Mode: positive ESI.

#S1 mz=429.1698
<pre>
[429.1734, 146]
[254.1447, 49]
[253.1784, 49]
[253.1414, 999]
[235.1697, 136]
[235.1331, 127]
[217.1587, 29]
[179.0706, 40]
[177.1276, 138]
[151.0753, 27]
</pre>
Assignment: Unknown. RT 2.8 min.

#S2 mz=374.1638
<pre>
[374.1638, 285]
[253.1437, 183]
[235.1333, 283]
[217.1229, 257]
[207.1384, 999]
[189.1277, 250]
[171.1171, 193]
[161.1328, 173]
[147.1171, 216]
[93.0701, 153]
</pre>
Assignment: Best ion formula, uncertain: C17H28NO6S+. (p = 0.59). RT 2.8 min.
Fragment ions: 374.1638 C17H28NO6S+ precursor; 253.1437 C14H21O4+; 235.1333 C14H19O3+; 217.1229 C14H17O2+; 207.1384 C13H19O2+; 189.1277 C13H17O+; 171.1171 C13H15+; 161.1328 C12H17+; 147.1171 C11H15+; 93.0701 C7H9+

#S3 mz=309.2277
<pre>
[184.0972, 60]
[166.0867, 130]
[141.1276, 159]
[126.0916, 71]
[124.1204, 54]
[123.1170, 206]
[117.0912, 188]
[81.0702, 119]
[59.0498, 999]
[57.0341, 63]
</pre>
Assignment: C15H32O6, [M+H]+: PPG (5) or an isomer (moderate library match). CC(O)COC(C)COC(C)COC(C)COC(C)CO. Class: Organic oxygen compounds > Organooxygen compounds. RT 2.8 min.
Fragment ions: 123.1170 C9H15+; 117.0912 C6H13O2+; 81.0702 C6H9+; 59.0498 C3H7O+; 57.0341 C3H5O+

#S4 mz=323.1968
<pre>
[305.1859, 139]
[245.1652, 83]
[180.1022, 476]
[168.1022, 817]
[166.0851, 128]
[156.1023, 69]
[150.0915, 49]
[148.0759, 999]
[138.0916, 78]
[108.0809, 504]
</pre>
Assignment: Likely formula C17H26N2O4 ([M+H]+, ion C17H27N2O4+). (p = 0.76). RT 2.9 min.
Fragment ions: 305.1859 C17H25N2O3+ (H2O lost); 245.1652 C15H21N2O+ (C2H6O3 lost); 180.1022 C10H14NO2+; 168.1022 C9H14NO2+; 156.1023 C8H14NO2+; 150.0915 C9H12NO+; 148.0759 C9H10NO+; 138.0916 C8H12NO+; 108.0809 C7H10N+

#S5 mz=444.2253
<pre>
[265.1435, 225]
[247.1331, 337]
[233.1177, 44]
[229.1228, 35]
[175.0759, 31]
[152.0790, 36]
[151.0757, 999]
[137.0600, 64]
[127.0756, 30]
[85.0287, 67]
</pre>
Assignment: Likely formula C21H30O9 ([M+NH4]+, ion C21H34NO9+). (p = 0.99). RT 2.9 min.
Chance of each structure for C21H30O9 [M+NH4]+: gamma-CEHC Glc, Cc1c(OC2OC(CO)C(O)C(O)C2O)cc2c(c1C)OC(C)(CCC(=O)O)CC2: 37%; other: 63%
Fragment ions: 265.1435 C15H21O4+; 247.1331 C15H19O3+; 233.1177 C14H17O3+; 151.0757 C9H11O2+; 137.0600 C8H9O2+; 85.0287 C4H5O2+

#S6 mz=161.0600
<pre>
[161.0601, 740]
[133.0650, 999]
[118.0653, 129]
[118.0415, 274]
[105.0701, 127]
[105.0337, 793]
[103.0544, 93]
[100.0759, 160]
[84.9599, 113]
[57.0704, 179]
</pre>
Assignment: The ion is C10H9O2+. (p = 1.00). RT 2.9 min.
Fragment ions: 161.0601 C10H9O2+ precursor; 133.0650 C9H9O+ (CO lost); 118.0415 C8H6O+•; 105.0701 C8H9+ (C2O2 lost); 105.0337 C7H5O+ (C3H4O lost); 103.0544 C8H7+ (C2H2O2 lost)

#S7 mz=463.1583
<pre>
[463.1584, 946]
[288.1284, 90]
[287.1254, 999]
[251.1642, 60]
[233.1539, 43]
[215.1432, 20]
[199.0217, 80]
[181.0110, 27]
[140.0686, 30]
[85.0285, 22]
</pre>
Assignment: Likely formula C21H28O10 ([M+Na]+, ion C21H28NaO10+). (p = 0.94). RT 2.9 min.
Chance of each structure for C21H28O10 [M+Na]+: gamma-CEHC glucuronide, Cc1c(OC2OC(C(=O)O)C(O)C(O)C2O)cc2c(c1C)OC(C)(CCC(=O)O)CC2: 44%; other: 56%
Fragment ions: 463.1584 C21H28NaO10+ precursor; 287.1254 C15H20NaO4+; 251.1642 C15H23O3+; 233.1539 C15H21O2+; 199.0217 C6H8NaO6+

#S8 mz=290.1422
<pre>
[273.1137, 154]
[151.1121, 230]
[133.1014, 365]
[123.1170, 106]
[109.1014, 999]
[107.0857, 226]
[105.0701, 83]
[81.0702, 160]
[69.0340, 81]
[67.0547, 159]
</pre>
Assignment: The ion is C13H24NO4S+. (p = 0.99). RT 3.0 min.
Fragment ions: 151.1121 C10H15O+; 133.1014 C10H13+; 123.1170 C9H15+; 109.1014 C8H13+; 107.0857 C8H11+; 105.0701 C8H9+; 81.0702 C6H9+; 69.0340 C4H5O+; 67.0547 C5H7+

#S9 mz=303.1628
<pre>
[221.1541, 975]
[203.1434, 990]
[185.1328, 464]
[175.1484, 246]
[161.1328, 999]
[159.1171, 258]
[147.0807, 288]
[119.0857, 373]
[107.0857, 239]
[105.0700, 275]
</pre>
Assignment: Level 4: C15H26O4S | [M+H]+. RT 3.0 min.
Fragment ions: 221.1541 C14H21O2+ (CH6O2S lost); 203.1434 C14H19O+; 185.1328 C14H17+; 175.1484 C13H19+; 161.1328 C12H17+; 159.1171 C12H15+; 147.0807 C10H11O+; 119.0857 C9H11+; 107.0857 C8H11+; 105.0700 C8H9+

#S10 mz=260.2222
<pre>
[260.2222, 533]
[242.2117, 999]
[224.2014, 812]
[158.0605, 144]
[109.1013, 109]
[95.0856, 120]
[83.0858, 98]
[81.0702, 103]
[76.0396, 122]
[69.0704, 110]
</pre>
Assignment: Likely formula C14H29NO3 ([M+H]+, ion C14H30NO3+). (p = 0.86). RT 3.0 min.
Fragment ions: 260.2222 C14H30NO3+ precursor; 242.2117 C14H28NO2+ (H2O lost); 224.2014 C14H26NO+ (2 H2O lost); 109.1013 C8H13+; 95.0856 C7H11+; 83.0858 C6H11+; 81.0702 C6H9+; 76.0396 C2H6NO2+; 69.0704 C5H9+

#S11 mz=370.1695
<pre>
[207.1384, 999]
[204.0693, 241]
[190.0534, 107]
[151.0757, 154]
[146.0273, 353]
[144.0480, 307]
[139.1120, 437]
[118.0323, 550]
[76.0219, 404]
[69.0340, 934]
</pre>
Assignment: Likely formula C18H27NO5S ([M+H]+, ion C18H28NO5S+). Class: Carboxylic acids and derivatives. (p = 0.99). RT 3.1 min.
Chance of each structure for C18H27NO5S [M+H]+: CC(=O)NC(CSC(C)CC(=O)C1C(C)=CC(=O)CC1(C)C)C(=O)O (in silico): 12%; other: 88%
Fragment ions: 207.1384 C13H19O2+; 204.0693 C8H14NO3S+; 190.0534 C7H12NO3S+; 151.0757 C9H11O2+; 146.0273 C5H8NO2S+; 144.0480 C6H10NOS+; 139.1120 C9H15O+; 118.0323 C4H8NOS+; 76.0219 C2H6NS+; 69.0340 C4H5O+

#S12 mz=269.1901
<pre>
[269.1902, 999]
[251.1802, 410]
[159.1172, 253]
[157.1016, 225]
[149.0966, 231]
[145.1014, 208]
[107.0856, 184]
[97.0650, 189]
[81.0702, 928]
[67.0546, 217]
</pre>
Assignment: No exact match. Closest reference: Dehydroepiandrosterone, CC12CCC3C(CC=C4CC(O)CCC43C)C1CCC2=O ([M+H-H2O]+ 271.2056), shifted by -2.0157 (-H2). That gives C19H25O+. The formula is firmer than the structure. RT 3.1 min.
Fragment ions: 269.1902 C19H25O+ precursor; 251.1802 C19H23+ (H2O lost); 159.1172 C12H15+; 157.1016 C12H13+; 145.1014 C11H13+; 107.0856 C8H11+; 97.0650 C6H9O+; 81.0702 C6H9+; 67.0546 C5H7+

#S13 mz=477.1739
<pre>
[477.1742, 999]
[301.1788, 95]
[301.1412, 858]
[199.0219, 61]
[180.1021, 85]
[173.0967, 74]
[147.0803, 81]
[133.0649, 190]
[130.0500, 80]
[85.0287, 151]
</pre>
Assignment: Likely formula C22H30O10 ([M+Na]+, ion C22H30NaO10+). (p = 0.91). RT 3.1 min.
Fragment ions: 477.1742 C22H30NaO10+ precursor; 301.1412 C16H22NaO4+; 199.0219 C6H8NaO6+; 173.0967 C12H13O+; 147.0803 C10H11O+; 133.0649 C9H9O+; 85.0287 C4H5O2+

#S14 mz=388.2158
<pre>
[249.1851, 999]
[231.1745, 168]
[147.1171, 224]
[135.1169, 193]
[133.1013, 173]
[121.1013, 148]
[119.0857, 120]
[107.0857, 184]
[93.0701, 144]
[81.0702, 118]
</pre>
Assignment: The ion is C19H34NO5S+. (p = 0.95). RT 3.1 min.
Fragment ions: 249.1851 C16H25O2+; 231.1745 C16H23O+; 147.1171 C11H15+; 135.1169 C10H15+; 133.1013 C10H13+; 121.1013 C9H13+; 119.0857 C9H11+; 107.0857 C8H11+; 93.0701 C7H9+; 81.0702 C6H9+

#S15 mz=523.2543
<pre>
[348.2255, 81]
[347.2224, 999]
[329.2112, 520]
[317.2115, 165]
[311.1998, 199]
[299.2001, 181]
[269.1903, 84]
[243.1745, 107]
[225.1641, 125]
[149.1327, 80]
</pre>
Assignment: Likely formula C27H38O10 ([M+H]+, ion C27H39O10+). Class: Steroids and steroid derivatives. (p = 0.91). RT 3.1 min.
Fragment ions: 347.2224 C21H31O4+; 329.2112 C21H29O3+; 317.2115 C20H29O3+; 311.1998 C21H27O2+; 299.2001 C20H27O2+; 269.1903 C19H25O+; 243.1745 C17H23O+; 225.1641 C17H21+; 149.1327 C11H17+

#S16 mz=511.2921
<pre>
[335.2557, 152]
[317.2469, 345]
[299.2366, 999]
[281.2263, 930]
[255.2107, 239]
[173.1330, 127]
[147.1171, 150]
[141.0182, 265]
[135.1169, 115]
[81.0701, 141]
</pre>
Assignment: Likely formula C27H42O9 ([M+H]+, ion C27H43O9+). Class: Steroids and steroid derivatives. (p = 0.92). RT 3.2 min.
Fragment ions: 317.2469 C21H33O2+; 299.2366 C21H31O+; 281.2263 C21H29+; 255.2107 C19H27+; 173.1330 C13H17+; 147.1171 C11H15+; 141.0182 C6H5O4+; 135.1169 C10H15+; 81.0701 C6H9+

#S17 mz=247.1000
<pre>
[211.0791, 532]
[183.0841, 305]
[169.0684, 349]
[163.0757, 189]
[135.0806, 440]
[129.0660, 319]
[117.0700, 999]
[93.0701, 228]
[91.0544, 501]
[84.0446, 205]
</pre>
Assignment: Likely formula C11H18O4S ([M+H]+, ion C11H19O4S+). (p = 0.98). RT 3.2 min.
Fragment ions: 211.0791 C11H15O2S+ (2 H2O lost); 183.0841 C10H15OS+ (CH2O2 + H2O lost); 169.0684 C9H13OS+ (C2H6O3 lost); 163.0757 C10H11O2+ (CH8O2S lost); 135.0806 C9H11O+; 117.0700 C9H9+; 93.0701 C7H9+; 91.0544 C7H7+

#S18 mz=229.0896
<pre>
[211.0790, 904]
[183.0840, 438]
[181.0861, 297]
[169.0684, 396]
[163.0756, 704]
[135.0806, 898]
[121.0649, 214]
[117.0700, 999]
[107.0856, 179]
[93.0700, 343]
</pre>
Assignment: The ion is C11H17O3S+. (p = 1.00). RT 3.2 min.
Fragment ions: 211.0790 C11H15O2S+ (H2O lost); 183.0840 C10H15OS+ (CH2O2 lost); 181.0861 C10H13O3+ (CH4S lost); 169.0684 C9H13OS+ (C2H4O2 lost); 163.0756 C10H11O2+ (CH6OS lost); 135.0806 C9H11O+ (C2H6O2S lost); 121.0649 C8H9O+; 117.0700 C9H9+; 107.0856 C8H11+; 93.0700 C7H9+

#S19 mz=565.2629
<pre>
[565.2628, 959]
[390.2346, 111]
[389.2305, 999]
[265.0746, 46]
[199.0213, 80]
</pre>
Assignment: Likely formula C27H42O11 ([M+Na]+, ion C27H42NaO11+). Class: Steroids and steroid derivatives. (p = 0.98). RT 3.2 min.
Chance of each structure for C27H42O11 [M+Na]+: Cortolone-3-glucuronide, CC12CC(OC3OC(C(=O)O)C(O)C(O)C3O)CCC1CCC1C2C(=O)CC2(C)C1CCC2(O)C(O)CO: 21%; CC12CCC(O)CC1CCC1C2C(O)CC2(C)C1CCC2(O)C(=O)COC1OC(C(=O)O)C(O)C(O)C1O: 11%; CC12CCC(OC3OC(C(=O)O)C(O)C(O)C3O)CC1CCC1C2C(O)CC2(C)C1CCC2(O)C(=O)CO: 8%; CC12CC(=O)C(OC3OC(C(=O)O)C(O)C(O)C3O)CC1CCC1C2C(O)CC2(C)C1CCC2(O)CCO: 5%; other: 55%
Fragment ions: 565.2628 C27H42NaO11+ precursor; 389.2305 C21H34NaO5+; 199.0213 C6H8NaO6+

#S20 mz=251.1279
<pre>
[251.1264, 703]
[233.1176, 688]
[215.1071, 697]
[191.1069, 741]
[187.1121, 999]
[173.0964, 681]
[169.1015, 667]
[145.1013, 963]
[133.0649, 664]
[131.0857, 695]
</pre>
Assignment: Level 3: related to the [M+H]+ ion of Burrodin, C=C1C(=O)OC2CC(C)C3C(O)CC(=O)C3(C)CC12, with -CH2 (-14.0157 Da). Ion C14H19O4+, neutral C14H18O4. The scaffold is a hypothesis. RT 3.2 min.
Fragment ions: 251.1264 C14H19O4+ precursor; 233.1176 C14H17O3+ (H2O lost); 215.1071 C14H15O2+ (2 H2O lost); 191.1069 C12H15O2+ (C2H4O2 lost); 187.1121 C13H15O+ (CH2O2 + H2O lost); 173.0964 C12H13O+ (C2H6O3 lost); 169.1015 C13H13+ (CH6O4 lost); 145.1013 C11H13+; 131.0857 C10H11+

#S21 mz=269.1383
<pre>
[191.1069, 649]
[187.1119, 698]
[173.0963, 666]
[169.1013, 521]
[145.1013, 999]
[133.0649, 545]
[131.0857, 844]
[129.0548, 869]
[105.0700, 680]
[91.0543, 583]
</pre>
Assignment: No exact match. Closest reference: Verrucarol, CC1=CC2OC3CC(O)C(C)(C2(CO)CC1)C31CO1 ([M+H]+ 267.1591), shifted by +1.9793 (+O -CH2). Ion C14H21O5+, neutral C14H20O5. Treat the relationship as a lead only. RT 3.2 min.
Fragment ions: 191.1069 C12H15O2+ (C2H6O3 lost); 187.1119 C13H15O+ (CH6O4 lost); 173.0963 C12H13O+ (C2H8O4 lost); 169.1013 C13H13+; 145.1013 C11H13+; 133.0649 C9H9O+; 131.0857 C10H11+; 129.0548 C6H9O3+; 105.0700 C8H9+; 91.0543 C7H7+

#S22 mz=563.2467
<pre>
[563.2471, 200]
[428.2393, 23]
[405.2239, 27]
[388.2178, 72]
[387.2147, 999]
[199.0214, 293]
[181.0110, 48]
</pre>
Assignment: Likely formula C27H40O11 ([M+Na]+, ion C27H40NaO11+). (p = 0.98). RT 3.2 min.
Chance of each structure for C27H40O11 [M+Na]+: Tetrahydroaldosterone-3-glucuronide, CC12CCC(OC3OC(C(=O)O)C(O)C(O)C3O)CC1CCC1C2C2CC3(C(O)O2)C(C(=O)CO)CCC13: 17%; CC12CCC(O)CC1CCC1C2C(=O)CC2(C)C1CCC2(O)C(=O)COC1OC(C(=O)O)C(O)C(O)C1O: 12%; other: 71%
Fragment ions: 563.2471 C27H40NaO11+ precursor; 387.2147 C21H32NaO5+; 199.0214 C6H8NaO6+; 181.0110 C6H6NaO5+

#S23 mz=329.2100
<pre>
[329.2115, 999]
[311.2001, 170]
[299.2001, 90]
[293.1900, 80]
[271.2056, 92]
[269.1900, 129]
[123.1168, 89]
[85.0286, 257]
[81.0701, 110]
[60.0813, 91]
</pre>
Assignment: The ion is C21H29O3+. (p = 1.00). RT 3.3 min.
Chance of each structure: CC12CCCC=C1CCC1C2C(=O)CC2(C)C1CCC2(O)C(=O)CO as [M+H-H2O]+: 7%; Tetrahydrocortisone, CC12CCC(O)CC1CCC1C2C(=O)CC2(C)C1CCC2(O)C(=O)CO as [M+H-2H2O]+: 5%; other: 88%
Fragment ions: 329.2115 C21H29O3+ precursor; 311.2001 C21H27O2+ (H2O lost); 299.2001 C20H27O2+ (CH2O lost); 293.1900 C21H25O+ (2 H2O lost); 271.2056 C19H27O+ (C2H2O2 lost); 269.1900 C19H25O+ (C2H4O2 lost); 123.1168 C9H15+; 85.0286 C4H5O2+; 81.0701 C6H9+

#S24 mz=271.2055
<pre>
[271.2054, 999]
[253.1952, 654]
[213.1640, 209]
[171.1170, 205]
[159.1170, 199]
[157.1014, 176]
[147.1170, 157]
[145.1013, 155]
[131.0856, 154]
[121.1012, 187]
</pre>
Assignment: The ion is C19H27O+. Class: Steroids and steroid derivatives. (p = 1.00). RT 3.3 min.
Fragment ions: 271.2054 C19H27O+ precursor; 253.1952 C19H25+ (H2O lost); 213.1640 C16H21+ (C3H6O lost); 171.1170 C13H15+; 159.1170 C12H15+; 157.1014 C12H13+; 147.1170 C11H15+; 145.1013 C11H13+; 131.0856 C10H11+; 121.1012 C9H13+

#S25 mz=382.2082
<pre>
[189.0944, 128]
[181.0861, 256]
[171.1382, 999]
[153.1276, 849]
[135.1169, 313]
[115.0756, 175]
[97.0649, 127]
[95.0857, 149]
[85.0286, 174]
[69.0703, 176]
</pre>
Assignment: Likely formula C16H28O9 ([M+NH4]+, ion C16H32NO9+). (p = 0.95). RT 3.3 min.
Fragment ions: 181.0861 C10H13O3+; 171.1382 C10H19O2+; 153.1276 C10H17O+; 135.1169 C10H15+; 115.0756 C6H11O2+; 97.0649 C6H9O+; 95.0857 C7H11+; 85.0286 C4H5O2+; 69.0703 C5H9+

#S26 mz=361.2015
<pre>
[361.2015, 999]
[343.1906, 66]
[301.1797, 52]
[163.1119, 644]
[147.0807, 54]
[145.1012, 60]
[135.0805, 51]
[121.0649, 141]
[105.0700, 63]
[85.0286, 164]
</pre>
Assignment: Level 2: Cortisone | C21H28O5 | [M+H]+ | CC12CCC(=O)C=C1CCC1C2C(=O)CC2(C)C1CCC2(O)C(=O)CO. Compound class: Steroids and steroid derivatives. RT 3.3 min.
Fragment ions: 361.2015 C21H29O5+ precursor; 343.1906 C21H27O4+ (H2O lost); 301.1797 C19H25O3+ (piece *C1(O)CCC2C3CCC4=CC(=O)CCC4(C)C3C(=O)CC21C); 163.1119 C11H15O+; 147.0807 C10H11O+; 145.1012 C11H13+; 135.0805 C9H11O+; 121.0649 C8H9O+; 105.0700 C8H9+

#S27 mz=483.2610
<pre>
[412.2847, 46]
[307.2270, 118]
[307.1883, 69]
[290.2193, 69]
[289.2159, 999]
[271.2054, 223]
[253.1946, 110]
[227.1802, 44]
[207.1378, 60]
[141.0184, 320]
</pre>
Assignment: Best ion formula, uncertain: C25H39O9+. (p = 0.57). RT 3.4 min.
Chance of each structure for C25H38O9 [M+H]+: 11-beta-hydroxyandrosterone-3-glucuronide, CC12CC(O)C3C(CCC4CC(OC5OC(C(=O)O)C(O)C(O)C5O)CCC43C)C1CCC2=O: 40%; other: 60%
Fragment ions: 307.2270 C19H31O3+; 289.2159 C19H29O2+; 271.2054 C19H27O+; 253.1946 C19H25+; 227.1802 C17H23+; 207.1378 C13H19O2+; 141.0184 C6H5O4+

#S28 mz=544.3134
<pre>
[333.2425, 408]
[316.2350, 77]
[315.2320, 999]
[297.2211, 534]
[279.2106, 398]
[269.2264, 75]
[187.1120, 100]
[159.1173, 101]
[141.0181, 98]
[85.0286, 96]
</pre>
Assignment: Likely formula C27H42O10 ([M+NH4]+, ion C27H46NO10+). Class: Steroids and steroid derivatives. (p = 0.93). RT 3.4 min.
Fragment ions: 333.2425 C21H33O3+; 315.2320 C21H31O2+; 297.2211 C21H29O+; 279.2106 C21H27+; 269.2264 C20H29+; 187.1120 C13H15O+; 159.1173 C12H15+; 141.0181 C6H5O4+; 85.0286 C4H5O2+

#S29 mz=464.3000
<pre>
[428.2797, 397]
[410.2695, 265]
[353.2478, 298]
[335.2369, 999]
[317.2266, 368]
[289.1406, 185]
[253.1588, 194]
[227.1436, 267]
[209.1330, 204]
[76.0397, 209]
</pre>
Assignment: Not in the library, but it fragments like glycocholic acid (CC(CCC(=O)NCC(=O)O)C1CCC2C3C(O)CC4CC(O)CCC4(C)C3CC(O)C12C) offset by -2.0157 = -H2. So [M+H]+ of C26H41NO6. Treat the relationship as a lead only. RT 3.6 min.
Fragment ions: 428.2797 C26H38NO4+ (2 H2O lost); 410.2695 C26H36NO3+ (3 H2O lost); 353.2478 C24H33O2+; 335.2369 C24H31O+; 317.2266 C24H29+; 253.1588 C18H21O+; 227.1436 C16H19O+; 209.1330 C16H17+; 76.0397 C2H6NO2+

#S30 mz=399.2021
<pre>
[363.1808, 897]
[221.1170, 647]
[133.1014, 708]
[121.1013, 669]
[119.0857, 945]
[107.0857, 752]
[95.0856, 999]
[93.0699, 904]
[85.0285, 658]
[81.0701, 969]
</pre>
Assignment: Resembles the [M+H]+ spectrum of Verrucarol (CC1=CC2OC3CC(O)C(C)(C2(CO)CC1)C31CO1, m/z 267.1591); the precursor differs by +C5H8O4. Likely C20H30O8, observed as [M+H]+. Treat the relationship as a lead only. RT 3.6 min.
Fragment ions: 363.1808 C20H27O6+ (2 H2O lost); 133.1014 C10H13+; 121.1013 C9H13+; 119.0857 C9H11+; 107.0857 C8H11+; 95.0856 C7H11+; 93.0699 C7H9+; 81.0701 C6H9+

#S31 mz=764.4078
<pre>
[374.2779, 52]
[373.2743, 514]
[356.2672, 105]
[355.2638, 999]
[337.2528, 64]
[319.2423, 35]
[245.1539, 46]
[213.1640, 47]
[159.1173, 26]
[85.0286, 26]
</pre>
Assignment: Likely formula C36H58O16 ([M+NH4]+, ion C36H62NO16+). Class: Steroids and steroid derivatives. (p = 0.97). RT 3.6 min.
Chance of each structure for C36H58O16 [M+NH4]+: CC(CCC(=O)O)C1CCC2C3C(O)CC4CC(OC5OC(C(=O)O)C(O)C(OC6OC(CO)C(O)C(O)C6O)C5O)CCC4(C)C3CC(O)C12C (in silico): 6%; CC(CCC(=O)O)C1CCC2C3C(O)CC4CC(OC5OC(C(=O)O)C(OC6OC(CO)C(O)C(O)C6O)C(O)C5O)CCC4(C)C3CC(O)C12C (in silico): 5%; other: 89%
Fragment ions: 373.2743 C24H37O3+; 355.2638 C24H35O2+; 337.2528 C24H33O+; 245.1539 C16H21O2+; 213.1640 C16H21+

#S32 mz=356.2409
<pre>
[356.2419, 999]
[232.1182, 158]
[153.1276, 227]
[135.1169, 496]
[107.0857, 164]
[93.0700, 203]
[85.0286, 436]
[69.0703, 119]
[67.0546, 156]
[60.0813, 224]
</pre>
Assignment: Likely formula C19H33NO5 ([M+H]+, ion C19H34NO5+). (p = 0.93). RT 3.7 min.
Fragment ions: 356.2419 C19H34NO5+ precursor; 232.1182 C10H18NO5+; 153.1276 C10H17O+; 135.1169 C10H15+; 107.0857 C8H11+; 93.0700 C7H9+; 85.0286 C4H5O2+; 69.0703 C5H9+; 67.0546 C5H7+; 60.0813 C3H10N+

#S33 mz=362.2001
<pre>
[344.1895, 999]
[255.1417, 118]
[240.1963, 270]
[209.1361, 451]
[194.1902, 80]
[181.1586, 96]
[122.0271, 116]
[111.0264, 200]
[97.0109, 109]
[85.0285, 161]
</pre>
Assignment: Likely formula C17H31NO5S ([M+H]+, ion C17H32NO5S+). (p = 0.86). RT 3.7 min.
Fragment ions: 344.1895 C17H30NO4S+ (H2O lost); 255.1417 C14H23O2S+; 240.1963 C14H26NO2+; 209.1361 C13H21S+; 194.1902 C13H24N+; 181.1586 C12H21O+; 122.0271 C3H8NO2S+; 111.0264 C6H7S+; 97.0109 C5H5S+; 85.0285 C4H5O2+

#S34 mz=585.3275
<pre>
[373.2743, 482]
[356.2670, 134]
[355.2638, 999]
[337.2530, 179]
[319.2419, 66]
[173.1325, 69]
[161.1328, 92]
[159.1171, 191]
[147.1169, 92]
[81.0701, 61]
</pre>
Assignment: Likely formula C30H48O11 ([M+H]+, ion C30H49O11+). Class: Steroids and steroid derivatives. (p = 0.72). RT 3.7 min.
Chance of each structure for C30H48O11 [M+H]+: hyocholate 6-O-(beta-glucuronate), CC(CCC(=O)O)C1CCC2C3C(O)C(OC4OC(C(=O)O)C(O)C(O)C4O)C4CC(O)CCC4(C)C3CCC12C: 8%; CC(CCC(=O)O)C1CCC2C3C(OC4OC(C(=O)O)C(O)C(O)C4O)C(O)C4CC(O)CCC4(C)C3CCC12C: 6%; other: 86%
Fragment ions: 373.2743 C24H37O3+; 355.2638 C24H35O2+; 319.2419 C24H31+; 173.1325 C13H17+; 161.1328 C12H17+; 159.1171 C12H15+; 147.1169 C11H15+; 81.0701 C6H9+

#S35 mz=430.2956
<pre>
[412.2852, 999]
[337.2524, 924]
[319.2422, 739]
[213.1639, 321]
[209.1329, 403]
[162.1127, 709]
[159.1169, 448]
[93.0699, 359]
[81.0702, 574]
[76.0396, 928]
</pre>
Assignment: C26H43NO6, seen as [M+H-2H2O]+. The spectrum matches glycocholic acid, CC(CCC(=O)NCC(=O)O)C1CCC2C3C(O)CC4CC(O)CCC4(C)C3CC(O)C12C (MSI level 2). (Lipids and lipid-like molecules / Steroids and steroid derivatives). RT 3.8 min.
Fragment ions: 412.2852 C26H38NO3+ (H2O lost); 337.2524 C24H33O+ (C2H7NO3 lost); 319.2422 C24H31+; 213.1639 C16H21+; 209.1329 C16H17+; 159.1169 C12H15+; 93.0699 C7H9+; 81.0702 C6H9+; 76.0396 C2H6NO2+

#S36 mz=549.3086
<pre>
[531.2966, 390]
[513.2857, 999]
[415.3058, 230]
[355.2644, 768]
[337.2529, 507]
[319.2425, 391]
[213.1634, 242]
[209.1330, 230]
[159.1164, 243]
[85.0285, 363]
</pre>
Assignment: The ion is C30H45O9+. Class: Steroids and steroid derivatives. (p = 0.99). RT 3.8 min.
Fragment ions: 531.2966 C30H43O8+ (H2O lost); 513.2857 C30H41O7+ (2 H2O lost); 355.2644 C24H35O2+; 337.2529 C24H33O+; 319.2425 C24H31+; 213.1634 C16H21+; 209.1330 C16H17+; 159.1164 C12H15+; 85.0285 C4H5O2+

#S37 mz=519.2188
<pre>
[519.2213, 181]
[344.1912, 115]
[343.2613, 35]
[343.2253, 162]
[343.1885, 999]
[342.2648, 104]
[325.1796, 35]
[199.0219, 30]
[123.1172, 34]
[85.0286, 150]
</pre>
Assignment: Likely formula C25H36O10 ([M+Na]+, ion C25H36NaO10+). (p = 0.95). RT 3.8 min.
Chance of each structure for C25H36O10 [M+Na]+: alpha-CMBHC glucuronide, Cc1c(C)c2c(c(C)c1OC1OC(C(=O)O)C(O)C(O)C1O)CCC(C)(CCCC(C)C(=O)O)O2: 10%; other: 90%
Fragment ions: 519.2213 C25H36NaO10+ precursor; 343.2253 C20H32NaO3+; 343.1885 C19H28NaO4+; 85.0286 C4H5O2+

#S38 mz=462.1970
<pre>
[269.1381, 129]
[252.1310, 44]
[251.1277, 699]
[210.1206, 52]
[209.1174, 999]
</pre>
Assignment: Likely formula C20H28O11 ([M+NH4]+, ion C20H32NO11+). (p = 0.99). RT 3.9 min.
Fragment ions: 269.1381 C14H21O5+; 251.1277 C14H19O4+; 209.1174 C12H17O3+

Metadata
Sample origin: Homo sapiens
Acquired on: Q Exactive
This injection: clinical group: healthy; method: C18 positive ESI, Q Exactive; material: urine; extract: methanol
Title: Amerindians UrbanizationGradient
